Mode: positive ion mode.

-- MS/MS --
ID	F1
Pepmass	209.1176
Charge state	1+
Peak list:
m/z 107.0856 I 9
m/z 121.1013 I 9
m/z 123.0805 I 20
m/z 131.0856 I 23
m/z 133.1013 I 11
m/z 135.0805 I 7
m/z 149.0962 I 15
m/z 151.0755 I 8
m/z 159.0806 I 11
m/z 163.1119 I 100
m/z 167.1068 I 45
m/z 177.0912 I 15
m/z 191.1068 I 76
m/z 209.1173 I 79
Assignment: Level 3: related to the [M+H]+ ion of 1-acetyl-2,4-dimethoxybenzene, COc1ccc(C(C)=O)c(OC)c1, with +C2H4 (+28.0313 Da). Formula C12H16O3, [M+H]+. The scaffold is a hypothesis. RT 475 s.
Peak formulas, by exact mass: 107.0856 = C8H11+ | 121.1013 = C9H13+ loss of C3H4O3 | 123.0805 = C8H11O+ loss of C4H6O2 | 131.0856 = C10H11+ loss of C2H6O3 | 133.1013 = C10H13+ loss of C2H4O3 | 135.0805 = C9H11O+ loss of C3H6O2 | 149.0962 = C10H13O+ loss of C2H4O2 | 151.0755 = C9H11O2+ loss of C3H6O | 159.0806 = C11H11O+ loss of CH6O2 | 163.1119 = C11H15O+ loss of CH2O2 | 167.1068 = C10H15O2+ loss of C2H2O | 191.1068 = C12H15O2+ loss of H2O | 209.1173 = C12H17O3+ (precursor)

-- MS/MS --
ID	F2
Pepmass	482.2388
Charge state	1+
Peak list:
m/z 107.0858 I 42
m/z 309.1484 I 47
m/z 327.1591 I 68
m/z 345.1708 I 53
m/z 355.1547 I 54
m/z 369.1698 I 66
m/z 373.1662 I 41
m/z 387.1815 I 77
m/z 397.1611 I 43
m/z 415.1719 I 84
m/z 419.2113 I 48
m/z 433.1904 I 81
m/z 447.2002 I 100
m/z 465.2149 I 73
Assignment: Ion formula C24H36NO9+; adduct and structure open. Estimated probability 1.00. RT 476 s.
Peak formulas, by exact mass: 107.0858 = C8H11+ | 345.1708 = C20H25O5+ | 355.1547 = C21H23O5+ | 369.1698 = C22H25O5+ | 373.1662 = C21H25O6+ | 387.1815 = C22H27O6+ loss of C2H9NO3 | 447.2002 = C24H31O8+ loss of H2O + NH3

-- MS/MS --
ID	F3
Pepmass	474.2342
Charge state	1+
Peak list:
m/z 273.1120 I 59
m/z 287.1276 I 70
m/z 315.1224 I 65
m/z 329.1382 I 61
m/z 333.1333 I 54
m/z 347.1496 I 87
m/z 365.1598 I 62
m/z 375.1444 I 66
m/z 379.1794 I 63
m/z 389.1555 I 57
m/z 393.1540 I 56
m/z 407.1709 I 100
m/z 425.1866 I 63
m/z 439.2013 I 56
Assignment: Ion formula C22H36NO10+; adduct and structure open. Estimated probability 0.97. RT 478 s.
Peak formulas, by exact mass: 329.1382 = C19H21O5+ | 347.1496 = C19H23O6+ | 365.1598 = C19H25O7+ | 375.1444 = C20H23O7+ loss of C2H13NO3 | 393.1540 = C20H25O8+ loss of C2H11NO2 | 407.1709 = C21H27O8+ loss of CH9NO2

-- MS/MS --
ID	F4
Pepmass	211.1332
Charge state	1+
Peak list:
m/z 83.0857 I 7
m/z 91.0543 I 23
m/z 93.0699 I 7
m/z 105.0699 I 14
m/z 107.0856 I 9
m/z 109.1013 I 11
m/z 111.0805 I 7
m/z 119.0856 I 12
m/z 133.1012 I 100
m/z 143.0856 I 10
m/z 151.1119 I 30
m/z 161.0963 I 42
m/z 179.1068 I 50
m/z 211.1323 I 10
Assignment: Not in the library, but it fragments like Methyl jasmonate (CCC=CCC1C(=O)CCC1CC(=O)OC) offset by -14.0157 = -CH2. That gives C12H18O3 ([M+H]+). The formula is firmer than the structure. RT 481 s.
Peak formulas, by exact mass: 83.0857 = C6H11+ | 91.0543 = C7H7+ | 93.0699 = C7H9+ | 105.0699 = C8H9+ | 107.0856 = C8H11+ | 109.1013 = C8H13+ | 111.0805 = C7H11O+ | 119.0856 = C9H11+ loss of C3H8O3 | 133.1012 = C10H13+ loss of C2H6O3 | 151.1119 = C10H15O+ loss of C2H4O2 | 161.0963 = C11H13O+ loss of CH6O2 | 179.1068 = C11H15O2+ loss of CH4O | 211.1323 = C12H19O3+ (precursor)

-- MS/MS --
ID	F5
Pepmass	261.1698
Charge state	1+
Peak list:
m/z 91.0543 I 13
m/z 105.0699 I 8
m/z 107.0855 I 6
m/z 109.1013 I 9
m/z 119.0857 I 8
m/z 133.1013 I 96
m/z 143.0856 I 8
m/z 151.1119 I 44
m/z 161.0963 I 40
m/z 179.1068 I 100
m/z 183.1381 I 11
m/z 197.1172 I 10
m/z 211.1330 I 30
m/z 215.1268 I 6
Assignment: Ion C13H25O5+, likely [M+H]+ of C13H24O5; structure open. Estimated probability 1.00. RT 482 s.
Peak formulas, by exact mass: 91.0543 = C7H7+ | 105.0699 = C8H9+ | 107.0855 = C8H11+ | 109.1013 = C8H13+ | 119.0857 = C9H11+ | 133.1013 = C10H13+ | 143.0856 = C11H11+ | 151.1119 = C10H15O+ | 161.0963 = C11H13O+ | 179.1068 = C11H15O2+ loss of C2H10O3 | 183.1381 = C11H19O2+ loss of C2H6O3 | 197.1172 = C11H17O3+ loss of C2H8O2 | 211.1330 = C12H19O3+ loss of CH6O2 | 215.1268 = C11H19O4+ loss of C2H6O

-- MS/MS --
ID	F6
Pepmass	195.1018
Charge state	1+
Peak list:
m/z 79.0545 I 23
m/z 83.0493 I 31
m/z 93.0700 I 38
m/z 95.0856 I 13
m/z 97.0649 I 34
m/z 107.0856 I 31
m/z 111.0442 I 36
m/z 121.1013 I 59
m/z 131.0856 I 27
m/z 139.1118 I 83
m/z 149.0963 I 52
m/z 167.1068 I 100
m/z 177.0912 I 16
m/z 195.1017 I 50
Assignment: Ion formula C11H15O3+; adduct and structure open. Estimated probability 1.00. RT 492 s.
Peak formulas, by exact mass: 79.0545 = C6H7+ | 83.0493 = C5H7O+ | 93.0700 = C7H9+ | 95.0856 = C7H11+ | 97.0649 = C6H9O+ loss of C5H6O2 | 107.0856 = C8H11+ loss of C3H4O3 | 111.0442 = C6H7O2+ loss of C5H8O | 121.1013 = C9H13+ loss of C2H2O3 | 131.0856 = C10H11+ loss of CH2O2 + H2O | 139.1118 = C9H15O+ loss of C2O2 | 149.0963 = C10H13O+ loss of CH2O2 | 167.1068 = C10H15O2+ loss of CO | 177.0912 = C11H13O2+ loss of H2O | 195.1017 = C11H15O3+ (precursor)

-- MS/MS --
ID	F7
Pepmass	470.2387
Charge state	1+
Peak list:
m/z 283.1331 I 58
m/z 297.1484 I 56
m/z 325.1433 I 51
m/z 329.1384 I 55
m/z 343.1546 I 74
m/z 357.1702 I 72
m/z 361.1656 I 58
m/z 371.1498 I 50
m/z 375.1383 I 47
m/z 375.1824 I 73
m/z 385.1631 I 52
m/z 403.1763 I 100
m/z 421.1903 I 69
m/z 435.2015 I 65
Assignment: Ion C23H36NO9+, likely [M+NH4]+ of C23H32O9; structure open. Estimated probability 0.96. RT 493 s.
Peak formulas, by exact mass: 325.1433 = C20H21O4+ | 343.1546 = C20H23O5+ | 357.1702 = C21H25O5+ | 361.1656 = C20H25O6+ | 371.1498 = C21H23O6+ loss of C2H13NO3 | 385.1631 = C22H25O6+ loss of CH11NO3 | 403.1763 = C22H27O7+ loss of CH9NO2 | 435.2015 = C23H31O8+ loss of H2O + NH3

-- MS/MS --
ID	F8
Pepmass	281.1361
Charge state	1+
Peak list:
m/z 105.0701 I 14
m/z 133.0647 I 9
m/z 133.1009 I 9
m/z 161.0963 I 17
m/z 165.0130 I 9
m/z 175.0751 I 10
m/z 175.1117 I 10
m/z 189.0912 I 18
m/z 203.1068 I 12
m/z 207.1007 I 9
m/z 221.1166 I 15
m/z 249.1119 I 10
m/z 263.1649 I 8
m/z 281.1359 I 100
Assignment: Ion C13H22NaO5+, likely [M+Na]+ of C13H22O5; structure open. Another ion of the same compound would help confirm this. Estimated probability 0.91. RT 493 s.
Peak formulas, by exact mass: 105.0701 = C8H9+ | 133.0647 = C9H9O+ | 133.1009 = C10H13+ | 161.0963 = C11H13O+ | 175.0751 = C11H11O2+ | 175.1117 = C12H15O+ | 189.0912 = C12H13O2+ loss of CH9NaO3 | 203.1068 = C13H15O2+ loss of H7NaO3 | 207.1007 = C12H15O3+ loss of CH7NaO2 | 221.1166 = C13H17O3+ loss of H5NaO2 | 281.1359 = C13H22NaO5+ (precursor)

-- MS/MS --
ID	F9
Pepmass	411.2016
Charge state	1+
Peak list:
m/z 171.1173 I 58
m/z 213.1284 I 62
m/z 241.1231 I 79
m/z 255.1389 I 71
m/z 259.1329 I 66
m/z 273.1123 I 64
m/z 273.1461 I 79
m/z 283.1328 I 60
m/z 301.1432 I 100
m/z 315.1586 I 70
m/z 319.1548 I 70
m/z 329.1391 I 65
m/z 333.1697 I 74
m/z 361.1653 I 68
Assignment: Ion C21H31O8+, likely [M+H]+ of C21H30O8; structure open. Estimated probability 0.94. RT 498 s.
Peak formulas, by exact mass: 171.1173 = C13H15+ | 213.1284 = C15H17O+ | 259.1329 = C16H19O3+ | 283.1328 = C18H19O3+ | 301.1432 = C18H21O4+ | 315.1586 = C19H23O4+ loss of C2H8O4 | 319.1548 = C18H23O5+ loss of C3H8O3 | 329.1391 = C19H21O5+ loss of C2H10O3 | 333.1697 = C19H25O5+ loss of C2H6O3 | 361.1653 = C20H25O6+ loss of CH6O2

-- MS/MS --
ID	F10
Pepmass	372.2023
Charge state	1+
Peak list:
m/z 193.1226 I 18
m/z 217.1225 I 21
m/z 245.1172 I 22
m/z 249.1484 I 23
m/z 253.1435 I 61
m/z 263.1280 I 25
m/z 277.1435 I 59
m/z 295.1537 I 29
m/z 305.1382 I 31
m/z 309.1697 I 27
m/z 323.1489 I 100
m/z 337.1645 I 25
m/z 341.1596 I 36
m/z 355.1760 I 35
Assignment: Ion C18H30NO7+, likely [M+NH4]+ of C18H26O7; structure open. Estimated probability 1.00. RT 499 s.
Peak formulas, by exact mass: 193.1226 = C12H17O2+ | 245.1172 = C15H17O3+ | 249.1484 = C15H21O3+ | 253.1435 = C14H21O4+ | 263.1280 = C15H19O4+ | 277.1435 = C16H21O4+ loss of C2H9NO3 | 295.1537 = C16H23O5+ loss of C2H7NO2 | 305.1382 = C17H21O5+ loss of CH9NO2 | 309.1697 = C17H25O5+ loss of CH5NO2 | 323.1489 = C17H23O6+ loss of CH7NO | 337.1645 = C18H25O6+ loss of H2O + NH3 | 341.1596 = C17H25O7+ loss of CH5N | 355.1760 = C18H27O7+ loss of NH3

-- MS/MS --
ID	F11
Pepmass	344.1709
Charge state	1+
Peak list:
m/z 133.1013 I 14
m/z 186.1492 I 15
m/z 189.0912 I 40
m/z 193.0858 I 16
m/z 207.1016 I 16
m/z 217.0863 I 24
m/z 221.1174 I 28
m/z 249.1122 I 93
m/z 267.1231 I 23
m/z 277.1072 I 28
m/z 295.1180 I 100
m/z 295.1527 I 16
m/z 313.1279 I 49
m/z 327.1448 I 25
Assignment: Ion formula C16H26NO7+; adduct and structure open. Estimated probability 1.00. RT 507 s.
Peak formulas, by exact mass: 133.1013 = C10H13+ | 186.1492 = C10H20NO2+ | 189.0912 = C12H13O2+ | 193.0858 = C11H13O3+ | 207.1016 = C12H15O3+ | 217.0863 = C13H13O3+ | 221.1174 = C13H17O3+ | 249.1122 = C14H17O4+ loss of C2H9NO3 | 267.1231 = C14H19O5+ loss of C2H7NO2 | 277.1072 = C15H17O5+ loss of CH9NO2 | 295.1180 = C15H19O6+ loss of CH7NO | 313.1279 = C15H21O7+ loss of CH5N | 327.1448 = C16H23O7+ loss of NH3

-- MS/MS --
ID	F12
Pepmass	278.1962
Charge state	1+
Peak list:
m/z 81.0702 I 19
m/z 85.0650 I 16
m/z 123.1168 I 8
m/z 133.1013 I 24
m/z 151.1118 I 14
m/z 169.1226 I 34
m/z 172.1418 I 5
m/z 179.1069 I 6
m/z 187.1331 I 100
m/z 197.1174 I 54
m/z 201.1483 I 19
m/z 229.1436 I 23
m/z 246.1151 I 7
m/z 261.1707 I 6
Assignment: Ion C13H28NO5+, likely [M+NH4]+ of C13H24O5; structure open. Estimated probability 0.98. RT 518 s.
Possible structures for C13H24O5 [M+NH4]+ (probability): dimethyl 2-hydroxyundecanedioate, COC(=O)CCCCCCCCC(O)C(=O)OC 0.11 | COC(=O)CCCCCCCC(OC)C(=O)OC (in silico) 0.04 | not listed 0.85
Peak formulas, by exact mass: 81.0702 = C6H9+ | 85.0650 = C5H9O+ | 123.1168 = C9H15+ | 133.1013 = C10H13+ | 151.1118 = C10H15O+ | 169.1226 = C10H17O2+ | 179.1069 = C11H15O2+ loss of C2H13NO3 | 187.1331 = C10H19O3+ loss of C3H9NO2 | 197.1174 = C11H17O3+ loss of C2H11NO2 | 201.1483 = C11H21O3+ loss of C2H7NO2 | 229.1436 = C12H21O4+ loss of CH7NO | 261.1707 = C13H25O5+ loss of NH3

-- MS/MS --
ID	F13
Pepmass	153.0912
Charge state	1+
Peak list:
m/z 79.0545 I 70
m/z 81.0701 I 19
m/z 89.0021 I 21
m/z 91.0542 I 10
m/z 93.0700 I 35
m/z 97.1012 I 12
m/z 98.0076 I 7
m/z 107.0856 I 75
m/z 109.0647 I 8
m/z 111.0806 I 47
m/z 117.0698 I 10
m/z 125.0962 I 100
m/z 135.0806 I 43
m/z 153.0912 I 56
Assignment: Ion formula C9H13O2+; adduct and structure open. Possibly formed in the source. Estimated probability 1.00. RT 556 s.
Peak formulas, by exact mass: 79.0545 = C6H7+ loss of C3H6O2 | 81.0701 = C6H9+ loss of C3H4O2 | 91.0542 = C7H7+ loss of C2H6O2 | 93.0700 = C7H9+ loss of C2H4O2 | 97.1012 = C7H13+ loss of C2O2 | 107.0856 = C8H11+ loss of CH2O2 | 109.0647 = C7H9O+ loss of C2H4O | 111.0806 = C7H11O+ loss of C2H2O | 117.0698 = C9H9+ loss of 2 H2O | 125.0962 = C8H13O+ loss of CO | 135.0806 = C9H11O+ loss of H2O | 153.0912 = C9H13O2+ (precursor)

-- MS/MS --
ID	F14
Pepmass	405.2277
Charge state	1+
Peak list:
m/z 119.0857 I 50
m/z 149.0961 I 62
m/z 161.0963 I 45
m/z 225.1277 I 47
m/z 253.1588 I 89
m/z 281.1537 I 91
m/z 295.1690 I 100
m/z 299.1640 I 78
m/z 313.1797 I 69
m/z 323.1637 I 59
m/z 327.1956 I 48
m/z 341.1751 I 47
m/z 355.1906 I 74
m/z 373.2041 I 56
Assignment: Ion formula C23H33O6+; adduct and structure open. Estimated probability 1.00. RT 560 s.
Peak formulas, by exact mass: 119.0857 = C9H11+ | 149.0961 = C10H13O+ | 161.0963 = C11H13O+ | 225.1277 = C16H17O+ | 253.1588 = C18H21O+ | 295.1690 = C20H23O2+ | 299.1640 = C19H23O3+ | 313.1797 = C20H25O3+ loss of C3H8O3 | 323.1637 = C21H23O3+ loss of C2H10O3 | 327.1956 = C21H27O3+ loss of C2H6O3 | 341.1751 = C21H25O4+ loss of C2H8O2 | 355.1906 = C22H27O4+ loss of CH6O2

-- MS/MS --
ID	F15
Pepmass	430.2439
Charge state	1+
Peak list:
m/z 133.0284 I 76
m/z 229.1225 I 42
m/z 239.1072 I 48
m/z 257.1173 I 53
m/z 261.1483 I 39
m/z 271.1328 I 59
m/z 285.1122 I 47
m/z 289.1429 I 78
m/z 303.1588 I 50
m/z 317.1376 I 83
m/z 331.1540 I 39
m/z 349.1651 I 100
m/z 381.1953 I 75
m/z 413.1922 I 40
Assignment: Ion C21H36NO8+, likely [M+NH4]+ of C21H32O8; structure open. Estimated probability 0.96. RT 569 s.
Peak formulas, by exact mass: 133.0284 = C8H5O2+ | 229.1225 = C15H17O2+ | 303.1588 = C18H23O4+ | 317.1376 = C18H21O5+ | 331.1540 = C19H23O5+ loss of C2H13NO3 | 349.1651 = C19H25O6+ loss of C2H11NO2

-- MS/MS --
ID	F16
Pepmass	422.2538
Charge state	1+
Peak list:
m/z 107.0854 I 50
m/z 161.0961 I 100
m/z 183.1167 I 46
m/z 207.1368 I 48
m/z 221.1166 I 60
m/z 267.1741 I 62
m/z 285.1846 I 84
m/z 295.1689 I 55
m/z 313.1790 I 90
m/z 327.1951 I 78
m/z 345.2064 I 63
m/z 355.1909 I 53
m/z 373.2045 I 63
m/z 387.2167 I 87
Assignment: Ion C23H36NO6+, likely [M+NH4]+ of C23H32O6; structure open. Estimated probability 0.98. RT 572 s.
Peak formulas, by exact mass: 107.0854 = C8H11+ | 161.0961 = C11H13O+ | 183.1167 = C14H15+ | 221.1166 = C13H17O3+ | 285.1846 = C19H25O2+ | 295.1689 = C20H23O2+ | 313.1790 = C20H25O3+ | 327.1951 = C21H27O3+ loss of C2H9NO3 | 345.2064 = C21H29O4+ loss of C2H7NO2 | 355.1909 = C22H27O4+ loss of CH9NO2 | 387.2167 = C23H31O5+ loss of H2O + NH3

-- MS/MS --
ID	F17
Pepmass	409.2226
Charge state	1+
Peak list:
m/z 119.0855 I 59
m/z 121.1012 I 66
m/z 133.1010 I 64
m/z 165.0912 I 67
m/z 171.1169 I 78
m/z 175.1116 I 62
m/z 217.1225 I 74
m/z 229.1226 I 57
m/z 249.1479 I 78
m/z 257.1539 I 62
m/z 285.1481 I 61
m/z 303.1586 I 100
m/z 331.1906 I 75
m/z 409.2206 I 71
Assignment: Ion C22H33O7+, likely [M+H]+ of C22H32O7; structure open. Estimated probability 0.85. RT 573 s.
Peak formulas, by exact mass: 119.0855 = C9H11+ | 121.1012 = C9H13+ | 133.1010 = C10H13+ | 165.0912 = C10H13O2+ | 171.1169 = C13H15+ | 175.1116 = C12H15O+ | 217.1225 = C14H17O2+ | 229.1226 = C15H17O2+ | 249.1479 = C15H21O3+ | 257.1539 = C17H21O2+ | 303.1586 = C18H23O4+ | 331.1906 = C20H27O4+ loss of C2H6O3 | 409.2206 = C22H33O7+ (precursor)

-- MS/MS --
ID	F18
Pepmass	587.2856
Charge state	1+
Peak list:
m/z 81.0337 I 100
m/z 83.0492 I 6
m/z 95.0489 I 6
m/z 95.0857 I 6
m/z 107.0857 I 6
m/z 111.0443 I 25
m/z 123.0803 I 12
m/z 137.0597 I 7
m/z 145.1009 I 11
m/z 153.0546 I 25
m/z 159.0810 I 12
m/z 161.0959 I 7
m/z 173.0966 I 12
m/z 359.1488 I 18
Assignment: Ion formula C32H43O10+; adduct and structure open. Estimated probability 0.99. RT 575 s.
Peak formulas, by exact mass: 81.0337 = C5H5O+ | 83.0492 = C5H7O+ | 95.0489 = C6H7O+ | 95.0857 = C7H11+ | 107.0857 = C8H11+ | 111.0443 = C6H7O2+ | 123.0803 = C8H11O+ | 137.0597 = C8H9O2+ | 145.1009 = C11H13+ | 153.0546 = C8H9O3+ | 159.0810 = C11H11O+ | 161.0959 = C11H13O+ | 173.0966 = C12H13O+ | 359.1488 = C20H23O6+

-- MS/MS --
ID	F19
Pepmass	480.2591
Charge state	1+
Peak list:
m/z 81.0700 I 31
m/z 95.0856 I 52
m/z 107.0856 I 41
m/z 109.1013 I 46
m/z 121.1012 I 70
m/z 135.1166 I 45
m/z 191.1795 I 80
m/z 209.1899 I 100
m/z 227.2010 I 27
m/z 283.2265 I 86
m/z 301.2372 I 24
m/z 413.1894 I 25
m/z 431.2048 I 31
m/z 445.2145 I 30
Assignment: Ion C25H38NO8+, likely [M+NH4]+ of C25H34O8; structure open. Estimated probability 0.98. RT 578 s.
Peak formulas, by exact mass: 81.0700 = C6H9+ | 95.0856 = C7H11+ | 107.0856 = C8H11+ | 109.1013 = C8H13+ | 121.1012 = C9H13+ | 135.1166 = C10H15+ | 191.1795 = C14H23+ | 209.1899 = C14H25O+ | 227.2010 = C14H27O2+ | 283.2265 = C17H31O3+ | 301.2372 = C17H33O4+ | 431.2048 = C24H31O7+ loss of CH7NO

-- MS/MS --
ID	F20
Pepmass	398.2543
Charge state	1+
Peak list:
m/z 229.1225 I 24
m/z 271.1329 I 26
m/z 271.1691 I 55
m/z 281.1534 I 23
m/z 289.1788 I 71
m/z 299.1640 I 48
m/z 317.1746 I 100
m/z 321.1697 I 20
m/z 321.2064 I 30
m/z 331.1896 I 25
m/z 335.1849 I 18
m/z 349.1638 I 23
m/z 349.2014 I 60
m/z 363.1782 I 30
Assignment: Ion C21H36NO6+, likely [M+NH4]+ of C21H32O6; structure open. Estimated probability 0.93. RT 581 s.
Peak formulas, by exact mass: 271.1691 = C18H23O2+ | 281.1534 = C19H21O2+ | 289.1788 = C18H25O3+ | 299.1640 = C19H23O3+ loss of C2H13NO3 | 317.1746 = C19H25O4+ loss of C2H11NO2 | 321.1697 = C18H25O5+ loss of C3H11NO | 321.2064 = C19H29O4+ loss of C2H7NO2 | 331.1896 = C20H27O4+ loss of CH9NO2 | 335.1849 = C19H27O5+ loss of C2H9NO | 349.2014 = C20H29O5+ loss of CH7NO

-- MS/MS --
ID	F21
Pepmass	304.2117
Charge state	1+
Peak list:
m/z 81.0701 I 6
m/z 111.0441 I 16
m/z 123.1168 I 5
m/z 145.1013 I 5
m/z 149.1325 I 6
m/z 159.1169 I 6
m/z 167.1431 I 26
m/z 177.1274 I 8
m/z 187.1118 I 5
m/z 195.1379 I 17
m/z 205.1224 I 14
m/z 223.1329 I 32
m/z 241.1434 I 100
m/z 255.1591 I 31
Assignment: Ion C15H30NO5+, likely [M+NH4]+ of C15H26O5; structure open. Estimated probability 0.98. RT 582 s.
Peak formulas, by exact mass: 81.0701 = C6H9+ | 111.0441 = C6H7O2+ | 123.1168 = C9H15+ | 145.1013 = C11H13+ | 149.1325 = C11H17+ | 159.1169 = C12H15+ | 167.1431 = C11H19O+ | 177.1274 = C12H17O+ | 187.1118 = C13H15O+ | 195.1379 = C12H19O2+ | 205.1224 = C13H17O2+ loss of C2H13NO3 | 223.1329 = C13H19O3+ loss of C2H11NO2 | 241.1434 = C13H21O4+ loss of C2H9NO | 255.1591 = C14H23O4+ loss of CH7NO

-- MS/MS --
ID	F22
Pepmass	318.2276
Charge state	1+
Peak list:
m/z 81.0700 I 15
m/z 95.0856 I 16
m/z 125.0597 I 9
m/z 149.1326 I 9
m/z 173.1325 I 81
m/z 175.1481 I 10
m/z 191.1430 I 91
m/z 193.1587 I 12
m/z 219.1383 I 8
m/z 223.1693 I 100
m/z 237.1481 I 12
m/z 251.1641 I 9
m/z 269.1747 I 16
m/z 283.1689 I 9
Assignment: Ion formula C16H32NO5+; adduct and structure open. Estimated probability 1.00. RT 583 s.
Peak formulas, by exact mass: 81.0700 = C6H9+ | 95.0856 = C7H11+ | 125.0597 = C7H9O2+ | 149.1326 = C11H17+ | 173.1325 = C13H17+ | 175.1481 = C13H19+ | 191.1430 = C13H19O+ | 193.1587 = C13H21O+ | 219.1383 = C14H19O2+ loss of C2H13NO3 | 223.1693 = C14H23O2+ loss of C2H9NO3 | 237.1481 = C14H21O3+ loss of C2H11NO2 | 251.1641 = C15H23O3+ loss of CH9NO2 | 269.1747 = C15H25O4+ loss of CH7NO

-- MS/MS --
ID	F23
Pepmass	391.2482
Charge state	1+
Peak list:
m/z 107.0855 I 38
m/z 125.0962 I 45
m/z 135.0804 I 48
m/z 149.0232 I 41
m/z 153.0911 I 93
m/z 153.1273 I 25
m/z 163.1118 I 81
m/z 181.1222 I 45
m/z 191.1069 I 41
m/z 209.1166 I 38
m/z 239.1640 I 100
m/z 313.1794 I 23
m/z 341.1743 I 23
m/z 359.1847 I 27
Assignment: Ion formula C23H35O5+; adduct and structure open. Estimated probability 0.95. RT 587 s.
Peak formulas, by exact mass: 107.0855 = C8H11+ | 125.0962 = C8H13O+ | 135.0804 = C9H11O+ | 149.0232 = C8H5O3+ | 153.0911 = C9H13O2+ | 153.1273 = C10H17O+ | 163.1118 = C11H15O+ | 181.1222 = C11H17O2+ | 191.1069 = C12H15O2+ | 209.1166 = C12H17O3+ | 239.1640 = C14H23O3+ | 313.1794 = C20H25O3+ loss of C3H10O2

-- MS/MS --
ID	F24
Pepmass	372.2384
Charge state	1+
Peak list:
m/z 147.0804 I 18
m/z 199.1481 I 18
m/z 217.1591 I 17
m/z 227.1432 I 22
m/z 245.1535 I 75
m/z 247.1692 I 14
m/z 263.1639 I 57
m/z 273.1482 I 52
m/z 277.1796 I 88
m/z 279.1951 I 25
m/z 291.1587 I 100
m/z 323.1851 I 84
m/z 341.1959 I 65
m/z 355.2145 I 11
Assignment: Ion formula C19H34NO6+; adduct and structure open. Estimated probability 0.99. RT 593 s.
Peak formulas, by exact mass: 147.0804 = C10H11O+ | 199.1481 = C15H19+ | 227.1432 = C16H19O+ | 245.1535 = C16H21O2+ | 247.1692 = C16H23O2+ | 263.1639 = C16H23O3+ | 273.1482 = C17H21O3+ loss of C2H13NO3 | 277.1796 = C17H25O3+ loss of C2H9NO3 | 279.1951 = C17H27O3+ loss of C2H7NO3 | 291.1587 = C17H23O4+ loss of C2H11NO2 | 323.1851 = C18H27O5+ loss of CH7NO | 341.1959 = C18H29O6+ loss of CH5N

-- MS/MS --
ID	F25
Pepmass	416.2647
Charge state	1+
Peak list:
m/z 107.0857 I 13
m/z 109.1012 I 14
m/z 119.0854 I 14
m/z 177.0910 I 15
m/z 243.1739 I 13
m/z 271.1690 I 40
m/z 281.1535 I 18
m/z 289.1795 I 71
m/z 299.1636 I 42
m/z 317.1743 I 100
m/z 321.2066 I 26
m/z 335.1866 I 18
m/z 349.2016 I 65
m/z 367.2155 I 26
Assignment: Ion C21H38NO7+, likely [M+NH4]+ of C21H34O7; structure open. Estimated probability 0.98. RT 593 s.
Peak formulas, by exact mass: 107.0857 = C8H11+ | 109.1012 = C8H13+ | 119.0854 = C9H11+ | 177.0910 = C11H13O2+ | 271.1690 = C18H23O2+ | 289.1795 = C18H25O3+ | 299.1636 = C19H23O3+ | 317.1743 = C19H25O4+ loss of C2H13NO3 | 321.2066 = C19H29O4+ loss of C2H9NO3 | 335.1866 = C19H27O5+ loss of C2H11NO2 | 349.2016 = C20H29O5+ loss of CH9NO2

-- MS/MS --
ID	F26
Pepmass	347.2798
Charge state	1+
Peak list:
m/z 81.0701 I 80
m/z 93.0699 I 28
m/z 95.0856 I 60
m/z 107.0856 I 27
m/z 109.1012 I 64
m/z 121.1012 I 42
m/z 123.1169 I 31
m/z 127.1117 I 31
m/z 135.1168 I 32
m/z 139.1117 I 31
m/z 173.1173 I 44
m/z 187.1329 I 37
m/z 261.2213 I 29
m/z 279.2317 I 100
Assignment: Ion C19H39O5+, likely [M+H]+ of C19H38O5; structure open. Estimated probability 0.95. RT 599 s.
Possible structures for C19H38O5 [M+H]+ (probability): methyl 9,10,18-trihydroxyoctadecanoate, COC(=O)CCCCCCCC(O)C(O)CCCCCCCCO 0.04 | 9,18-dihydroxy-10-methoxyoctadecanoic acid, COC(CCCCCCCCO)C(O)CCCCCCCC(=O)O 0.04 | 10,18-dihydroxy-9-methoxyoctadecanoic acid, COC(CCCCCCCC(=O)O)C(O)CCCCCCCCO 0.04 | not listed 0.88
Peak formulas, by exact mass: 81.0701 = C6H9+ | 93.0699 = C7H9+ | 95.0856 = C7H11+ | 107.0856 = C8H11+ | 109.1012 = C8H13+ | 121.1012 = C9H13+ | 123.1169 = C9H15+ | 127.1117 = C8H15O+ | 135.1168 = C10H15+ | 139.1117 = C9H15O+ | 173.1173 = C9H17O3+ | 187.1329 = C10H19O3+ | 261.2213 = C18H29O+ loss of CH10O4 | 279.2317 = C18H31O2+ loss of CH8O3

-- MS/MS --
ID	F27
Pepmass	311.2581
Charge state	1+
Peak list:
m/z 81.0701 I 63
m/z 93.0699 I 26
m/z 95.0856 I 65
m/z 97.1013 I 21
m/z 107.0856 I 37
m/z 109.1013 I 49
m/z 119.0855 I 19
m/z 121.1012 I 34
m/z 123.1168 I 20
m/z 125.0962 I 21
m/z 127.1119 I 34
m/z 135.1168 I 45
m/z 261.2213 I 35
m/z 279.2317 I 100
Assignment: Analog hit: FA 18:1;O2 | [M+H-H2O]+ | delta +14.0157 | +CH2. That gives C19H35O3+. The formula is firmer than the structure. RT 599 s.
Peak formulas, by exact mass: 81.0701 = C6H9+ | 93.0699 = C7H9+ | 95.0856 = C7H11+ | 97.1013 = C7H13+ | 107.0856 = C8H11+ | 109.1013 = C8H13+ | 119.0855 = C9H11+ | 121.1012 = C9H13+ | 123.1168 = C9H15+ | 125.0962 = C8H13O+ | 135.1168 = C10H15+ | 261.2213 = C18H29O+ loss of CH6O2 | 279.2317 = C18H31O2+ loss of CH4O

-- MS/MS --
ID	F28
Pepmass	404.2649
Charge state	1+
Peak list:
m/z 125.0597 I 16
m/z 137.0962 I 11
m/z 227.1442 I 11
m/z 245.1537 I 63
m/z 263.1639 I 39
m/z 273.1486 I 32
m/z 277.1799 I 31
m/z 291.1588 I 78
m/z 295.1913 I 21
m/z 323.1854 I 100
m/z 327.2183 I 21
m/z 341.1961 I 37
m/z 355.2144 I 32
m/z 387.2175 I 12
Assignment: Ion C20H38NO7+, likely [M+NH4]+ of C20H34O7; structure open. Estimated probability 0.99. RT 600 s.
Possible structures for C20H34O7 [M+NH4]+ (probability): Trimethyl 4-hydroxy-4,5-dicarboxy-14-pentadecenoate, C=CCCCCCCCCC(C(=O)OC)C(O)(CCC(=O)OC)C(=O)OC 0.16 | not listed 0.84
Peak formulas, by exact mass: 125.0597 = C7H9O2+ | 137.0962 = C9H13O+ | 273.1486 = C17H21O3+ | 277.1799 = C17H25O3+ | 291.1588 = C17H23O4+ | 295.1913 = C17H27O4+ | 323.1854 = C18H27O5+ loss of C2H11NO2 | 327.2183 = C18H31O5+ loss of C2H7NO2 | 341.1961 = C18H29O6+ loss of C2H9NO

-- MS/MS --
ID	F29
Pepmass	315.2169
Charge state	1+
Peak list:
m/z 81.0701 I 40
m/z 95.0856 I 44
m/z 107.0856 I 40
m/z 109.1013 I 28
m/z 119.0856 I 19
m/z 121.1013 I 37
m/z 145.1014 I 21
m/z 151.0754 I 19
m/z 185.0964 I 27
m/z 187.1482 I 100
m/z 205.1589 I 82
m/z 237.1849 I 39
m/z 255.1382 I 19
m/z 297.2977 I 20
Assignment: Ion C17H31O5+, likely [M+H]+ of C17H30O5; structure open. Estimated probability 0.93. RT 602 s.
Peak formulas, by exact mass: 81.0701 = C6H9+ | 95.0856 = C7H11+ | 107.0856 = C8H11+ | 109.1013 = C8H13+ | 119.0856 = C9H11+ | 121.1013 = C9H13+ | 145.1014 = C11H13+ | 151.0754 = C9H11O2+ | 187.1482 = C14H19+ | 205.1589 = C14H21O+ | 237.1849 = C15H25O2+ loss of C2H6O3

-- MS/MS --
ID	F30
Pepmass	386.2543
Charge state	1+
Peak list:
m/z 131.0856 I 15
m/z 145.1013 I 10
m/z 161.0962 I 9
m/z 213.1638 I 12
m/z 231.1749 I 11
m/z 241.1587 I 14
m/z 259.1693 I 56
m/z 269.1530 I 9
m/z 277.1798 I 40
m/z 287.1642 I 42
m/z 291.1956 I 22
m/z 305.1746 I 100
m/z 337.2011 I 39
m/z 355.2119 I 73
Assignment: Ion C20H36NO6+, likely [M+NH4]+ of C20H32O6; structure open. Estimated probability 0.99. RT 607 s.
Peak formulas, by exact mass: 131.0856 = C10H11+ | 145.1013 = C11H13+ | 161.0962 = C11H13O+ | 241.1587 = C17H21O+ | 259.1693 = C17H23O2+ | 269.1530 = C18H21O2+ | 277.1798 = C17H25O3+ | 287.1642 = C18H23O3+ loss of C2H13NO3 | 291.1956 = C18H27O3+ loss of C2H9NO3 | 305.1746 = C18H25O4+ loss of C2H11NO2 | 337.2011 = C19H29O5+ loss of CH7NO | 355.2119 = C19H31O6+ loss of CH5N

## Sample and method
Source given for the study: environmental samples
Acquired on: Q Exactive
Study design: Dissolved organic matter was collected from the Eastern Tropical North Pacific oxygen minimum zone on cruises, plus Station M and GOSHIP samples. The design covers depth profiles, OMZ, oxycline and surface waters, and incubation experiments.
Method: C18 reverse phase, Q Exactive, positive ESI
Extract: solid phase extraction (PPL), methanol
Material: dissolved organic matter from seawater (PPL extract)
Project: Lab ETNP 2017 and 2018
Accession: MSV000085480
